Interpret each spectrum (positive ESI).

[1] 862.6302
64.945 / 8%,
79.906 / 8%,
118.872 / 11%,
184.073 / 100% (C5H15NO4P+),
188.797 / 10%,
302.837 / 10%,
325.705 / 10%,
471.567 / 10%,
514.565 / 9%
Interpretation: Fragments are those of a phosphatidylcholine. Mass fits PC 42:6, C50H88NO8P, as [M+H]+.

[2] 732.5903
64.966 / 3%,
97.102 / 3%,
172.037 / 3%,
184.073 / 100% (C5H15NO4P+),
231.107 / 4%,
275.888 / 3%,
311.257 / 11% (C19H35O3+),
313.272 / 17% (C19H37O3+),
367.770 / 4%,
535.504 / 13%
Interpretation: Lipid: PC O-33:1 (C41H82NO7P, [M+H]+).

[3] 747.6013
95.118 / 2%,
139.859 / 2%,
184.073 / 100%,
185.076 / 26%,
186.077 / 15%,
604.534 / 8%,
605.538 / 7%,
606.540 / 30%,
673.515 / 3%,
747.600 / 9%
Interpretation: No annotation.

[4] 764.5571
108.879 / 10%,
156.142 / 10%,
184.073 / 100% (C5H15NO4P+),
185.077 / 17%,
295.137 / 9%,
387.289 / 49% (C25H39O3+),
494.739 / 11%,
506.591 / 11%,
662.113 / 11%
Interpretation: [M+H]+ of PC O-36:6, C44H78NO7P (rule-based lipid annotation).

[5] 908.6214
341.302 / 20%,
522.121 / 13%,
631.563 / 100% (C41H75O4+),
659.889 / 11%,
744.956 / 11%
Interpretation: phosphatidylinositol; PI 38:2; C47H87O13P; [M+NH4]+.

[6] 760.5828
184.073 / 100% (C5H15NO4P+),
760.580 / 6% (precursor)
Interpretation: Likely formula C42H82NO8P ([M+H]+, ion C42H83NO8P+). Class: Glycerophospholipids.

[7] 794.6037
184.073 / 100% (C5H15NO4P+),
653.542 / 2%,
794.599 / 5% (precursor)
Interpretation: Likely formula C46H84NO7P ([M+H]+, ion C46H85NO7P+). Class: Glycerophospholipids.

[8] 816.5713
91.089 / 17%,
171.943 / 19%,
231.745 / 23%,
363.878 / 22%,
455.653 / 18%,
460.239 / 23%,
571.463 / 22%,
608.512 / 21%,
631.562 / 100% (C41H75O4+)
Interpretation: phosphatidylserine; PS 38:2; C44H82NO10P; [M+H]+.

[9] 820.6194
184.073 / 100% (C5H15NO4P+),
223.939 / 2%,
455.287 / 2%,
530.365 / 2%,
628.569 / 2%,
660.952 / 2%,
820.614 / 4% (precursor)
Interpretation: Level 3: PC O-40:6 | C48H86NO7P | [M+H]+. Sum composition; the individual chains are not resolved.

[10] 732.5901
184.073 / 100% (C5H15NO4P+),
311.256 / 3%,
591.532 / 31% (C38H71O4+),
732.587 / 9% (precursor)
Interpretation: ether phosphatidylcholine; PC O-33:1; C41H82NO7P; [M+H]+. Only the total of carbons and double bonds is known.

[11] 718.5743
184.073 / 100% (C5H15NO4P+),
577.516 / 8% (C37H69O4+),
718.574 / 6% (precursor)
Interpretation: Level 3: PC O-32:1 | C40H80NO7P | [M+H]+.

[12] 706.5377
57.917 / 9%,
98.073 / 12%,
158.821 / 12%,
184.074 / 41% (C5H15NO4P+),
217.120 / 16%,
322.824 / 13%,
565.516 / 100% (C36H69O4+)
Interpretation: Ion formula C38H77NO8P+; adduct and structure open. Class: Glycerophospholipids.

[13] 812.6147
184.073 / 100% (C5H15NO4P+),
812.607 / 5% (precursor)
Interpretation: Lipid: PC 38:3 (C46H86NO8P, [M+H]+).

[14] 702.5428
172.909 / 6%,
293.078 / 8% (C11H18O7P+),
313.273 / 50% (C19H37O3+),
339.288 / 100% (C21H39O3+),
350.923 / 10%,
359.009 / 8%,
364.259 / 24% (C18H39NO4P+),
390.275 / 12% (C20H41NO4P+),
561.520 / 12% (C37H69O3+),
603.946 / 9%
Interpretation: Likely formula C39H76NO7P ([M+H]+, ion C39H77NO7P+). Class: Glycerophospholipids.

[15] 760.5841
184.073 / 100% (C5H15NO4P+),
760.583 / 7% (precursor)
Interpretation: Likely formula C42H82NO8P ([M+H]+, ion C42H83NO8P+). Class: Glycerophospholipids.

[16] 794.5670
57.070 / 3%,
69.070 / 4%,
86.096 / 6% (C5H12N+),
97.101 / 4% (C7H13+),
146.981 / 8%,
184.073 / 46% (C5H15NO4P+),
589.541 / 5%,
653.444 / 6%,
653.548 / 100% (C43H73O4+),
735.525 / 31%
Interpretation: Ion formula C45H81NO8P+; adduct and structure open. Class: Glycerophospholipids.

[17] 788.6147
184.073 / 100% (C5H15NO4P+),
788.612 / 7% (precursor)
Interpretation: Likely formula C44H86NO8P ([M+H]+, ion C44H87NO8P+). Class: Glycerophospholipids.

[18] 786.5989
184.073 / 100% (C5H15NO4P+),
786.594 / 6% (precursor)
Interpretation: Ion formula C44H85NO8P+; adduct and structure open.

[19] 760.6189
184.073 / 100% (C5H15NO4P+),
760.614 / 6% (precursor)
Interpretation: Lipid PC O-35:1 (C43H86NO7P, [M+H]+); chains and positions are not fixed.

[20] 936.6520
140.065 / 6%,
172.883 / 6%,
552.734 / 8%,
659.595 / 100% (C43H79O4+),
858.942 / 7%
Interpretation: phosphatidylinositol; PI 40:2; C49H91O13P; [M+NH4]+.

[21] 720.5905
184.073 / 100% (C5H15NO4P+),
299.257 / 4% (C18H35O3+),
313.272 / 10% (C19H37O3+),
523.507 / 8% (C34H67O3+),
720.586 / 6% (precursor)
Interpretation: ether phosphatidylcholine; PC O-32:0; C40H82NO7P; [M+H]+.

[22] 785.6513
184.073 / 100% (C5H15NO4P+)
Interpretation: Fragments are those of a sphingomyelin. Mass fits SM 40:2;O2, C45H89N2O6P, as [M+H]+. Sum composition; the individual chains are not resolved.

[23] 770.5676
184.073 / 100% (C5H15NO4P+),
341.304 / 3%,
629.548 / 36% (C41H73O4+)
Interpretation: Ion formula C43H81NO8P+; adduct and structure open. Class: Glycerophospholipids.

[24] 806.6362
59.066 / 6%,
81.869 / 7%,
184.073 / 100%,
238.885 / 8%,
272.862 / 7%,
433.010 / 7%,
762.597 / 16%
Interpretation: Unknown.

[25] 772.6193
184.073 / 100% (C5H15NO4P+),
772.617 / 6% (precursor)
Interpretation: Likely formula C44H86NO7P ([M+H]+, ion C44H87NO7P+). Class: Glycerophospholipids.

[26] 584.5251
98.924 / 11%,
245.844 / 11%,
252.845 / 12%,
285.242 / 100% (C17H33O3+),
313.273 / 15% (C19H37O3+),
339.289 / 82% (C21H39O3+),
454.266 / 13%,
457.253 / 13%,
470.128 / 13%,
549.487 / 59% (C35H65O4+)
Interpretation: Level 3: DG 14:0_18:1 | C35H66O5 | [M+NH4]+.

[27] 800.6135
86.096 / 3%,
146.982 / 3%,
184.073 / 100% (C5H15NO4P+),
185.076 / 4%,
196.073 / 2%,
790.618 / 3%,
800.608 / 5% (precursor)
Interpretation: Likely formula C45H86NO8P ([M+H]+, ion C45H87NO8P+).

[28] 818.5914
60.026 / 4%,
74.080 / 5%,
83.072 / 5%,
114.863 / 6%,
184.073 / 27%,
185.076 / 6%,
282.745 / 7%,
341.872 / 7%,
408.187 / 6%,
633.580 / 100% (C41H77O4+)
Interpretation: Lipid: PS 38:1 (C44H84NO10P, [M+H]+).

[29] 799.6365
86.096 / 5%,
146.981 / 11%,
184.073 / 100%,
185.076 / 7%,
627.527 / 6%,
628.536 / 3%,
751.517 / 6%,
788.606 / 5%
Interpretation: Unknown.

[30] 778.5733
168.099 / 16%,
184.073 / 34% (C5H15NO4P+),
306.927 / 14%,
370.351 / 16%,
387.290 / 100% (C25H39O3+),
392.289 / 28% (C20H43NO4P+),
477.694 / 13%
Interpretation: Ion formula C45H81NO7P+; adduct and structure open. Class: Glycerophospholipids.

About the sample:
Source: Homo sapiens
Acquired on: Thermo Q Exactive Orbitrap
Study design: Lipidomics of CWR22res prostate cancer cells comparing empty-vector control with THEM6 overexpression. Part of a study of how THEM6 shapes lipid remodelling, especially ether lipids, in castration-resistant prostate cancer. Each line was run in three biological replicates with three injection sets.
Preparation in this study: Monophasic extraction of cell plates with butanol-methanol 1:1; reversed-phase Acquity CSH C18 (100 x 2.1 mm, 1.7 um) on Q Exactive Orbitrap, positive mode.
Sample: extract: butanol-methanol 1:1; material: prostate cancer cells; strain: CWR22res; genotype: empty vector control
Project: THEM6-mediated lipid remodelling sustains stress resistance in cancer (Part 3)
Accession: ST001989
